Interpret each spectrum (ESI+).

Spectrum(Id="F1", ParentMz=369.3510, PrecursorCharge="1+", peaks=[(95.085, 4.7, "C7H11+"), (109.101, 5.8, "C8H13+"), (123.117, 3.7, "C9H15+"), (135.117, 10.1, "C10H15+"), (147.117, 11.4, "C11H15+"), (149.133, 6.6, "C11H17+"), (161.133, 15.1, "C12H17+"), (163.148, 3.7, "C12H19+"), (175.148, 8.2, "C13H19+"), (189.164, 4.7, "C14H21+"), (203.180, 4.7, "C15H23+"), (215.180, 5.7, "C16H23+"), (233.227, 4.1, "C17H29+"), (243.211, 5.5, "C18H27+"), (257.227, 5.0, "C19H29+"), (259.242, 4.9, "C19H31+"), (287.273, 3.7, "C21H35+ (loss of C6H10)"), (369.352, 100.0, "C27H45+ (precursor)")])
Ion formula C27H45+; adduct and structure open. Class: Steroids and steroid derivatives. Elutes at 1544 s.

Spectrum(Id="F2", ParentMz=814.6904, PrecursorCharge="1+", peaks=[(93.070, 9.8, "C7H9+"), (95.085, 24.8, "C7H11+"), (107.086, 9.6, "C8H11+"), (109.101, 18.0, "C8H13+"), (121.101, 17.9, "C9H13+"), (123.117, 10.0, "C9H15+"), (135.117, 13.3, "C10H15+"), (161.133, 11.0, "C12H17+"), (163.148, 10.8, "C12H19+"), (184.073, 100.0), (185.077, 10.7), (517.426, 28.8, "C33H57O4+"), (519.442, 34.3, "C33H59O4+"), (521.457, 29.9, "C33H61O4+"), (543.441, 12.0, "C35H59O4+"), (573.488, 9.7, "C37H65O4+"), (597.489, 13.8, "C39H65O4+"), (599.504, 17.7, "C39H67O4+")])
[M+NH4]+ of TG 48:5, C51H88O6 (rule-based lipid annotation). Elutes at 1551 s.

Spectrum(Id="F3", ParentMz=788.6745, PrecursorCharge="1+", peaks=[(95.085, 13.6, "C7H11+"), (109.101, 9.7, "C8H13+"), (121.101, 10.2, "C9H13+"), (123.117, 6.1, "C9H15+"), (135.117, 12.3, "C10H15+"), (163.148, 6.9, "C12H19+"), (184.073, 100.0), (185.077, 8.5), (265.253, 5.2, "C18H33O+"), (489.394, 19.5, "C31H53O4+"), (491.410, 26.5, "C31H55O4+"), (493.425, 18.9, "C31H57O4+"), (515.409, 6.3, "C33H55O4+"), (517.426, 9.0, "C33H57O4+"), (547.472, 5.7, "C35H63O4+"), (573.488, 12.5, "C37H65O4+"), (575.504, 5.3, "C37H67O4+"), (601.519, 26.0, "C39H69O4+")])
triacylglycerol; TG 46:4; C49H86O6; [M+NH4]+. Elutes at 1545 s.

Spectrum(Id="F4", ParentMz=369.3508, PrecursorCharge="1+", peaks=[(95.085, 3.8, "C7H11+"), (109.101, 6.1, "C8H13+"), (123.117, 3.4, "C9H15+"), (135.117, 10.2, "C10H15+"), (147.117, 12.5, "C11H15+"), (149.133, 6.5, "C11H17+"), (161.133, 15.0, "C12H17+"), (163.148, 3.4, "C12H19+"), (175.148, 7.1, "C13H19+"), (189.164, 4.8, "C14H21+"), (203.180, 4.2, "C15H23+"), (215.180, 5.2, "C16H23+"), (233.227, 4.5, "C17H29+"), (243.211, 5.8, "C18H27+"), (257.227, 4.8, "C19H29+"), (259.242, 5.6, "C19H31+"), (287.274, 4.2, "C21H35+ (loss of C6H10)"), (369.352, 100.0, "C27H45+ (precursor)")])
Ion formula C27H45+; adduct and structure open. Class: Steroids and steroid derivatives. Elutes at 1515 s.

Spectrum(Id="F5", ParentMz=646.6489, PrecursorCharge="1+", peaks=[(252.269, 12.3, "C17H34N+"), (264.269, 100.0, "C18H34N+"), (278.285, 7.2, "C19H36N+"), (282.279, 18.9, "C18H36NO+"), (292.300, 6.2, "C20H38N+")])
ceramide; Cer 18:1;O2/25:0; C43H85NO3; [M+H-H2O]+. Elutes at 1541 s.

Spectrum(Id="F6", ParentMz=840.7067, PrecursorCharge="1+", peaks=[(91.054, 34.7, "C7H7+"), (93.070, 36.0, "C7H9+"), (95.085, 81.4, "C7H11+"), (109.101, 52.2, "C8H13+"), (119.086, 37.2, "C9H11+"), (121.101, 62.5, "C9H13+"), (123.117, 32.2, "C9H15+"), (133.101, 34.7, "C10H13+"), (135.117, 41.2, "C10H15+"), (337.273, 40.1, "C21H37O3+"), (519.441, 100.0, "C33H59O4+"), (521.456, 37.5, "C33H61O4+"), (543.441, 67.2, "C35H59O4+"), (545.456, 43.9, "C35H61O4+"), (547.473, 40.4, "C35H63O4+"), (569.456, 32.5, "C37H61O4+"), (573.488, 43.7, "C37H65O4+"), (599.504, 38.7, "C39H67O4+")])
Lipid: TG 50:6 (C53H90O6, [M+NH4]+). Only the total of carbons and double bonds is known. Elutes at 1562 s.

Spectrum(Id="F7", ParentMz=788.6743, PrecursorCharge="1+", peaks=[(95.085, 24.2, "C7H11+"), (109.101, 12.0, "C8H13+"), (121.101, 14.1, "C9H13+"), (123.117, 9.6, "C9H15+"), (135.117, 15.6, "C10H15+"), (155.143, 12.6, "C10H19O+"), (184.073, 100.0), (185.077, 9.5), (263.237, 15.2, "C18H31O+"), (489.394, 26.6, "C31H53O4+"), (491.410, 99.7, "C31H55O4+"), (493.426, 33.2, "C31H57O4+"), (517.426, 16.6, "C33H57O4+"), (545.457, 8.0, "C35H61O4+"), (571.472, 9.3, "C37H63O4+"), (573.488, 9.1, "C37H65O4+"), (599.504, 42.3, "C39H67O4+"), (601.519, 13.0, "C39H69O4+")])
triacylglycerol; TG 46:4; C49H86O6; [M+NH4]+. Elutes at 1535 s.

Spectrum(Id="F8", ParentMz=607.5648, PrecursorCharge="1+", peaks=[(95.085, 26.3, "C7H11+"), (97.101, 14.9, "C7H13+"), (109.101, 20.0, "C8H13+"), (111.117, 8.0, "C8H15+"), (123.117, 12.1, "C9H15+"), (125.133, 2.8, "C9H17+"), (137.132, 7.1, "C10H17+"), (151.148, 3.2, "C11H19+"), (165.164, 1.4, "C12H21+"), (179.180, 1.5, "C13H23+"), (249.258, 2.9, "C18H33+"), (267.268, 14.0, "C18H35O+"), (607.566, 100.0, "C39H75O4+ (precursor)")])
Ion formula C39H75O4+; adduct and structure open. Class: Glycerolipids. Elutes at 1509 s.

Spectrum(Id="F9", ParentMz=650.6436, PrecursorCharge="1+", peaks=[(252.268, 8.8, "C17H34N+"), (264.268, 100.0, "C18H34N+"), (282.279, 36.4, "C18H36NO+"), (290.265, 4.9), (300.290, 30.6, "C18H38NO2+"), (328.321, 7.6, "C20H42NO2+"), (368.391, 4.9), (632.630, 17.9), (650.648, 27.8, "C42H84NO3+ (precursor)")])
Fragments are those of a ceramide. Mass fits Cer 18:1;O2/24:0, C42H83NO3, as [M+H]+. Double-bond positions are not determined. Elutes at 1515 s.

Spectrum(Id="F10", ParentMz=710.6279, PrecursorCharge="1+", peaks=[(95.085, 17.4, "C7H11+"), (97.101, 7.1, "C7H13+"), (99.080, 7.1, "C6H11O+"), (109.101, 12.9, "C8H13+"), (123.117, 10.0, "C9H15+"), (127.112, 10.2, "C8H15O+"), (239.237, 6.8, "C16H31O+"), (265.252, 12.2, "C18H33O+"), (343.224, 10.7), (411.347, 81.4, "C25H47O4+"), (437.363, 100.0, "C27H49O4+"), (439.378, 33.4, "C27H51O4+"), (465.394, 32.1, "C29H53O4+"), (467.411, 8.9), (493.425, 18.2, "C31H57O4+"), (521.455, 18.6, "C33H61O4+"), (549.488, 43.3, "C35H65O4+"), (577.519, 47.3, "C37H69O4+")])
triacylglycerol; TG 40:1; C43H80O6; [M+NH4]+. Elutes at 1521 s.

Spectrum(Id="F11", ParentMz=646.6486, PrecursorCharge="1+", peaks=[(264.269, 17.7, "C18H34N+"), (266.284, 12.2, "C18H36N+"), (278.284, 100.0, "C19H36N+"), (296.295, 19.4, "C19H38NO+")])
Ion formula C43H84NO2+; adduct and structure open. Class: Sphingolipids. Elutes at 1531 s.

Spectrum(Id="F12", ParentMz=842.7224, PrecursorCharge="1+", peaks=[(93.070, 19.7, "C7H9+"), (95.085, 43.8, "C7H11+"), (109.101, 31.9, "C8H13+"), (119.086, 24.0, "C9H11+"), (121.101, 32.5, "C9H13+"), (133.101, 20.5, "C10H13+"), (135.117, 26.9, "C10H15+"), (161.133, 20.7, "C12H17+"), (203.180, 26.4, "C15H23+"), (311.258, 21.8, "C19H35O3+"), (313.274, 20.0, "C19H37O3+"), (521.456, 100.0, "C33H61O4+"), (545.457, 20.1, "C35H61O4+"), (547.473, 25.6, "C35H63O4+"), (549.488, 43.9, "C35H65O4+"), (569.457, 27.7, "C37H61O4+"), (571.472, 26.4, "C37H63O4+"), (575.503, 22.4, "C37H67O4+")])
Level 3: TG 50:5 | C53H92O6 | [M+NH4]+. Sum composition; the individual chains are not resolved. Elutes at 1593 s.

Spectrum(Id="F13", ParentMz=712.6443, PrecursorCharge="1+", peaks=[(95.085, 21.2, "C7H11+"), (97.101, 4.4, "C7H13+"), (109.101, 15.4, "C8H13+"), (123.117, 7.0, "C9H15+"), (137.133, 6.6, "C10H17+"), (155.143, 12.9, "C10H19O+"), (183.174, 10.6, "C12H23O+"), (211.206, 11.4, "C14H27O+"), (239.237, 9.6, "C16H31O+"), (411.347, 5.1, "C25H47O4+"), (439.378, 100.0, "C27H51O4+"), (467.410, 88.7, "C29H55O4+"), (495.441, 66.1, "C31H59O4+"), (523.473, 56.0, "C33H63O4+"), (551.504, 8.3, "C35H67O4+")])
Lipid: TG 40:0 (C43H82O6, [M+NH4]+). Elutes at 1557 s.

Spectrum(Id="F14", ParentMz=814.6908, PrecursorCharge="1+", peaks=[(93.070, 12.1, "C7H9+"), (95.085, 29.0, "C7H11+"), (107.085, 10.1, "C8H11+"), (109.101, 20.4, "C8H13+"), (121.101, 20.8, "C9H13+"), (123.117, 11.5, "C9H15+"), (135.117, 15.3, "C10H15+"), (163.148, 10.8, "C12H19+"), (184.073, 100.0), (185.077, 12.1), (261.221, 15.2, "C18H29O+"), (263.237, 13.2, "C18H31O+"), (337.274, 9.5, "C21H37O3+"), (339.290, 10.0, "C21H39O3+"), (517.426, 64.1, "C33H57O4+"), (519.441, 66.0, "C33H59O4+"), (597.489, 40.5, "C39H65O4+"), (599.504, 15.4, "C39H67O4+")])
Lipid: TG 48:5 (C51H88O6, [M+NH4]+). Elutes at 1542 s.

Spectrum(Id="F15", ParentMz=892.7374, PrecursorCharge="1+", peaks=[(91.054, 25.4, "C7H7+"), (93.070, 38.5, "C7H9+"), (95.085, 51.4, "C7H11+"), (107.085, 31.4, "C8H11+"), (109.101, 29.6, "C8H13+"), (119.086, 26.2, "C9H11+"), (121.101, 47.4, "C9H13+"), (133.101, 29.5, "C10H13+"), (135.117, 32.6, "C10H15+"), (149.133, 21.7, "C11H17+"), (161.133, 27.9, "C12H17+"), (163.148, 26.5, "C12H19+"), (263.237, 22.1, "C18H31O+"), (337.274, 41.0, "C21H37O3+"), (571.472, 25.6, "C37H63O4+"), (595.472, 55.6, "C39H63O4+"), (597.488, 100.0, "C39H65O4+"), (599.505, 37.8, "C39H67O4+")])
[M+NH4]+ of TG 54:8, C57H94O6 (rule-based lipid annotation). Elutes at 1568 s.

Spectrum(Id="F16", ParentMz=842.7220, PrecursorCharge="1+", peaks=[(93.070, 16.0, "C7H9+"), (95.085, 33.6, "C7H11+"), (107.085, 14.6, "C8H11+"), (109.101, 20.5, "C8H13+"), (121.101, 25.1, "C9H13+"), (123.117, 18.2, "C9H15+"), (135.117, 19.8, "C10H15+"), (149.132, 12.6, "C11H17+"), (163.148, 14.1, "C12H19+"), (261.221, 17.8, "C18H29O+"), (263.237, 15.1, "C18H31O+"), (285.243, 12.3, "C17H33O3+"), (337.273, 16.8, "C21H37O3+"), (545.456, 79.5, "C35H61O4+"), (547.473, 100.0, "C35H63O4+"), (571.472, 25.3, "C37H63O4+"), (597.488, 53.6, "C39H65O4+"), (599.503, 16.2, "C39H67O4+")])
Level 3: TG 50:5 | C53H92O6 | [M+NH4]+. Elutes at 1582 s.

Spectrum(Id="F17", ParentMz=632.6326, PrecursorCharge="1+", peaks=[(252.269, 12.4, "C17H34N+"), (264.269, 100.0, "C18H34N+"), (282.279, 19.8, "C18H36NO+")])
Ion formula C42H82NO2+; adduct and structure open. Class: Sphingolipids. Elutes at 1517 s.

Spectrum(Id="F18", ParentMz=790.6912, PrecursorCharge="1+", peaks=[(95.085, 44.3, "C7H11+"), (109.101, 30.9, "C8H13+"), (121.101, 25.0, "C9H13+"), (123.117, 17.5, "C9H15+"), (135.117, 26.0, "C10H15+"), (163.148, 20.6, "C12H19+"), (261.221, 14.9, "C18H29O+"), (263.237, 15.4, "C18H31O+"), (491.410, 50.8, "C31H55O4+"), (493.426, 100.0, "C31H57O4+"), (495.441, 58.7, "C31H59O4+"), (517.426, 74.9, "C33H57O4+"), (519.441, 36.4, "C33H59O4+"), (545.457, 43.8, "C35H61O4+"), (547.473, 23.4, "C35H63O4+"), (573.488, 48.5, "C37H65O4+"), (575.504, 58.4, "C37H67O4+"), (601.519, 23.8, "C39H69O4+")])
[M+NH4]+ of TG 46:3, C49H88O6 (rule-based lipid annotation). Elutes at 1572 s.

Spectrum(Id="F19", ParentMz=866.7221, PrecursorCharge="1+", peaks=[(91.054, 51.1, "C7H7+"), (93.070, 58.9, "C7H9+"), (95.085, 100.0, "C7H11+"), (105.070, 42.3, "C8H9+"), (107.085, 42.4, "C8H11+"), (109.101, 57.4, "C8H13+"), (119.086, 44.6, "C9H11+"), (121.101, 87.6, "C9H13+"), (133.101, 52.5, "C10H13+"), (135.117, 68.8, "C10H15+"), (161.133, 47.5, "C12H17+"), (545.456, 48.5, "C35H61O4+"), (547.474, 48.5, "C35H63O4+"), (569.457, 70.5, "C37H61O4+"), (571.472, 73.8, "C37H63O4+"), (573.488, 66.9, "C37H65O4+"), (595.473, 42.1, "C39H63O4+"), (599.504, 51.7, "C39H67O4+")])
[M+NH4]+ of TG 52:7, C55H92O6 (rule-based lipid annotation). Sum composition; the individual chains are not resolved. Elutes at 1565 s.

Spectrum(Id="F20", ParentMz=762.6600, PrecursorCharge="1+", peaks=[(95.085, 23.8, "C7H11+"), (109.101, 19.0, "C8H13+"), (121.101, 11.4, "C9H13+"), (123.117, 12.4, "C9H15+"), (135.117, 19.2, "C10H15+"), (184.073, 32.1), (239.237, 9.8, "C16H31O+"), (263.237, 12.0, "C18H31O+"), (463.378, 28.0, "C29H51O4+"), (465.394, 58.7, "C29H53O4+"), (467.410, 14.7, "C29H55O4+"), (489.394, 64.0, "C31H53O4+"), (491.409, 12.7, "C31H55O4+"), (547.474, 10.1), (549.488, 9.0, "C35H65O4+"), (575.503, 100.0, "C37H67O4+"), (577.518, 8.8, "C37H69O4+"), (603.535, 24.0, "C39H71O4+")])
[M+NH4]+ of TG 44:3, C47H84O6 (rule-based lipid annotation). Elutes at 1546 s.

Spectrum(Id="F21", ParentMz=632.6327, PrecursorCharge="1+", peaks=[(252.269, 12.1, "C17H34N+"), (264.269, 100.0, "C18H34N+"), (282.279, 18.9, "C18H36NO+")])
Level 3: Cer 18:1;O2/24:0 | C42H83NO3 | [M+H-H2O]+. Elutes at 1526 s.

Spectrum(Id="F22", ParentMz=632.6329, PrecursorCharge="1+", peaks=[(252.269, 12.3, "C17H34N+"), (264.269, 100.0, "C18H34N+"), (266.284, 4.8, "C18H36N+"), (278.284, 43.1, "C19H36N+"), (282.279, 18.9, "C18H36NO+"), (296.295, 7.9, "C19H38NO+"), (632.633, 4.5, "C42H82NO2+ (precursor)")])
[M+H-H2O]+ of Cer 42:1;O2, C42H83NO3 (rule-based lipid annotation). Elutes at 1510 s.

Spectrum(Id="F23", ParentMz=892.7369, PrecursorCharge="1+", peaks=[(91.054, 7.9, "C7H7+"), (93.070, 16.4, "C7H9+"), (95.085, 23.1, "C7H11+"), (107.086, 14.3, "C8H11+"), (109.101, 15.5, "C8H13+"), (119.086, 11.0, "C9H11+"), (121.101, 26.4, "C9H13+"), (123.117, 8.7, "C9H15+"), (131.086, 7.7, "C10H11+"), (133.101, 11.1, "C10H13+"), (135.117, 19.1, "C10H15+"), (147.117, 10.5, "C11H15+"), (149.133, 12.8, "C11H17+"), (161.133, 9.7, "C12H17+"), (261.221, 21.9, "C18H29O+"), (263.237, 10.0, "C18H31O+"), (595.473, 42.3, "C39H63O4+"), (597.489, 100.0, "C39H65O4+")])
Lipid: TG 54:8 (C57H94O6, [M+NH4]+). Elutes at 1559 s.

Spectrum(Id="F24", ParentMz=892.7374, PrecursorCharge="1+", peaks=[(571.479, 16.7), (573.488, 19.5, "C37H65O4+"), (577.504, 4.9), (593.515, 8.1, "C37H69O5+"), (595.469, 23.9), (597.484, 44.9), (599.484, 22.5), (619.514, 10.8), (621.483, 8.3), (857.713, 7.5), (875.686, 100.0), (892.734, 8.2, "C57H98NO6+ (precursor)")])
Lipid: TG 54:8 (C57H94O6, [M+NH4]+). Elutes at 1569 s.

Spectrum(Id="F25", ParentMz=840.7056, PrecursorCharge="1+", peaks=[(93.070, 27.5, "C7H9+"), (95.085, 43.7, "C7H11+"), (107.085, 22.3, "C8H11+"), (109.101, 33.5, "C8H13+"), (119.085, 20.0, "C9H11+"), (121.101, 45.7, "C9H13+"), (123.117, 25.1, "C9H15+"), (133.101, 21.8, "C10H13+"), (135.117, 36.1, "C10H15+"), (161.133, 23.0, "C12H17+"), (337.274, 33.3, "C21H37O3+"), (543.441, 58.4, "C35H59O4+"), (545.456, 100.0, "C35H61O4+"), (547.473, 30.8, "C35H63O4+"), (569.456, 26.9, "C37H61O4+"), (595.473, 26.5, "C39H63O4+"), (597.488, 34.4, "C39H65O4+"), (599.504, 43.6, "C39H67O4+")])
triacylglycerol; TG 50:6; C53H90O6; [M+NH4]+. Elutes at 1553 s.

Spectrum(Id="F26", ParentMz=944.7684, PrecursorCharge="1+", peaks=[(91.054, 25.3, "C7H7+"), (93.070, 23.2, "C7H9+"), (95.085, 43.5, "C7H11+"), (105.070, 22.4, "C8H9+"), (107.085, 19.1, "C8H11+"), (109.101, 31.0, "C8H13+"), (119.086, 23.6, "C9H11+"), (121.101, 24.9, "C9H13+"), (123.117, 18.5, "C9H15+"), (131.086, 20.8, "C10H11+"), (133.101, 26.8, "C10H13+"), (135.117, 18.2, "C10H15+"), (147.117, 17.2, "C11H15+"), (161.133, 19.6, "C12H17+"), (263.237, 27.3, "C18H31O+"), (337.274, 23.4, "C21H37O3+"), (599.504, 100.0, "C39H67O4+"), (647.504, 53.1, "C43H67O4+")])
Lipid: TG 58:10 (C61H98O6, [M+NH4]+). Elutes at 1588 s.

Spectrum(Id="F27", ParentMz=369.3508, PrecursorCharge="1+", peaks=[(95.085, 5.1, "C7H11+"), (109.101, 6.0, "C8H13+"), (123.117, 3.8, "C9H15+"), (135.117, 9.3, "C10H15+"), (147.117, 11.5, "C11H15+"), (149.133, 7.1, "C11H17+"), (161.133, 14.9, "C12H17+"), (163.148, 4.2, "C12H19+"), (175.148, 8.1, "C13H19+"), (189.164, 4.8, "C14H21+"), (203.180, 4.1, "C15H23+"), (215.180, 5.2, "C16H23+"), (233.227, 4.3, "C17H29+"), (243.211, 6.1, "C18H27+"), (257.227, 5.5, "C19H29+"), (259.242, 4.6, "C19H31+"), (287.274, 3.6, "C21H35+ (loss of C6H10)"), (369.352, 100.0, "C27H45+ (precursor)")])
Ion formula C27H45+; adduct and structure open. Class: Steroids and steroid derivatives. Elutes at 1528 s.

Spectrum(Id="F28", ParentMz=866.7221, PrecursorCharge="1+", peaks=[(91.054, 20.1, "C7H7+"), (93.070, 28.7, "C7H9+"), (95.085, 49.7, "C7H11+"), (107.085, 25.0, "C8H11+"), (109.101, 29.4, "C8H13+"), (119.086, 22.4, "C9H11+"), (121.101, 49.1, "C9H13+"), (123.117, 22.9, "C9H15+"), (133.101, 24.2, "C10H13+"), (135.117, 38.8, "C10H15+"), (149.133, 22.3, "C11H17+"), (161.132, 26.7, "C12H17+"), (163.148, 20.6, "C12H19+"), (569.457, 59.7, "C37H61O4+"), (571.472, 100.0, "C37H63O4+"), (573.488, 47.1, "C37H65O4+"), (595.472, 41.9, "C39H63O4+"), (597.489, 23.7, "C39H65O4+")])
Lipid: TG 52:7 (C55H92O6, [M+NH4]+). Only the total of carbons and double bonds is known. Elutes at 1558 s.

Spectrum(Id="F29", ParentMz=762.6593, PrecursorCharge="1+", peaks=[(95.085, 31.7, "C7H11+"), (109.101, 21.6, "C8H13+"), (121.101, 14.2, "C9H13+"), (123.117, 12.7, "C9H15+"), (135.117, 32.5, "C10H15+"), (184.073, 18.9), (263.237, 14.8, "C18H31O+"), (463.379, 35.6, "C29H51O4+"), (465.394, 100.0, "C29H53O4+"), (467.410, 52.1, "C29H55O4+"), (489.394, 85.4, "C31H53O4+"), (491.410, 23.4, "C31H55O4+"), (517.426, 22.7, "C33H57O4+"), (545.456, 16.0, "C35H61O4+"), (547.472, 14.8, "C35H63O4+"), (573.488, 32.6, "C37H65O4+"), (575.503, 59.3, "C37H67O4+"), (601.520, 22.0, "C39H69O4+")])
Level 3: TG 44:3 | C47H84O6 | [M+NH4]+. Elutes at 1534 s.

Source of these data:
Instrument: LTQ Velos ETD
This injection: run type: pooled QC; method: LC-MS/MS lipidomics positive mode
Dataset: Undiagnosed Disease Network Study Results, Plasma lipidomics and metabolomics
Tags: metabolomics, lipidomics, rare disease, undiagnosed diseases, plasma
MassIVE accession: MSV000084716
